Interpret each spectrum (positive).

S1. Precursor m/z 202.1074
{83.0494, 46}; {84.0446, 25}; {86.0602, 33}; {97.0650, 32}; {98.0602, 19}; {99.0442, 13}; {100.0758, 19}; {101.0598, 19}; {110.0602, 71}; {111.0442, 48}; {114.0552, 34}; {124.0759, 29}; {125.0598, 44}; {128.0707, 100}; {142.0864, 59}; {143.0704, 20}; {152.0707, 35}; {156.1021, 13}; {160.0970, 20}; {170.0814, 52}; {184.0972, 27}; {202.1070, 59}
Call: The ion is C9H16NO4+. (p = 1.00). Observed at 151 s.
Assigned peaks: 202.1070 precursor; 184.0972 C9H14NO3+; 170.0814 C8H12NO3+; 160.0970 C7H14NO3+; 156.1021 C8H14NO2+; 152.0707 C8H10NO2+; 143.0704 C7H11O3+; 142.0864 C7H12NO2+; 128.0707 C6H10NO2+; 125.0598 C7H9O2+; 124.0759 C7H10NO+; 114.0552 C5H8NO2+; 111.0442 C6H7O2+; 110.0602 C6H8NO+; 101.0598 C5H9O2+; 100.0758 C5H10NO+; 99.0442 C5H7O2+; 98.0602 C5H8NO+; 97.0650 C6H9O+; 86.0602 C4H8NO+; 84.0446 C4H6NO+; 83.0494 C5H7O+

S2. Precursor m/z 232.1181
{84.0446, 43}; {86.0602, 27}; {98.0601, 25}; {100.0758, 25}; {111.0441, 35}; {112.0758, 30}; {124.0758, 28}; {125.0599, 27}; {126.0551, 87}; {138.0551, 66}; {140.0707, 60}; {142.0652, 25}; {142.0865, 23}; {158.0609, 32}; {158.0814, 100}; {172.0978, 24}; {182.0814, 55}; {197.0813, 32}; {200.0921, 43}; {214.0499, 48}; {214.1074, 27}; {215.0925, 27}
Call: The ion is C10H18NO5+. (p = 1.00). Observed at 151 s.
Assigned peaks: 215.0925 C10H15O5+; 214.1074 C10H16NO4+; 200.0921 C9H14NO4+; 197.0813 C10H13O4+; 182.0814 C9H12NO3+; 172.0978 C8H14NO3+; 158.0814 C7H12NO3+; 142.0865 C7H12NO2+; 142.0652 C10H8N+; 140.0707 C7H10NO2+; 138.0551 C7H8NO2+; 126.0551 C6H8NO2+; 125.0599 C7H9O2+; 124.0758 C7H10NO+; 112.0758 C6H10NO+; 111.0441 C6H7O2+; 100.0758 C5H10NO+; 98.0601 C5H8NO+; 86.0602 C4H8NO+; 84.0446 C4H6NO+

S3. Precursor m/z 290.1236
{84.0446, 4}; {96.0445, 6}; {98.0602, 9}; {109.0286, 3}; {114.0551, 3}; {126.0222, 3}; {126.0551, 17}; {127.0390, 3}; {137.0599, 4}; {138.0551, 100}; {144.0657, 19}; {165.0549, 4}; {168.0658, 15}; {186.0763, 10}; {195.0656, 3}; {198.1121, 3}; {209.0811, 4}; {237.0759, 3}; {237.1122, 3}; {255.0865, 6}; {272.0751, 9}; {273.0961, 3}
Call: The ion is C12H20NO7+. Class: Organooxygen compounds. (p = 1.00). Observed at 153 s.
Assigned peaks: 255.0865 C12H15O6+; 209.0811 C11H13O4+; 186.0763 C8H12NO4+; 168.0658 C8H10NO3+; 144.0657 C6H10NO3+; 138.0551 C7H8NO2+; 126.0551 C6H8NO2+; 98.0602 C5H8NO+; 96.0445 C5H6NO+; 84.0446 C4H6NO+

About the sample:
Source given for the study: Ocean Environmental Samples
Mass spectrometer: Q Exactive
Method: Q Exactive
Study: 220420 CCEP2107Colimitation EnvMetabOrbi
Keywords: Ocean
Accession: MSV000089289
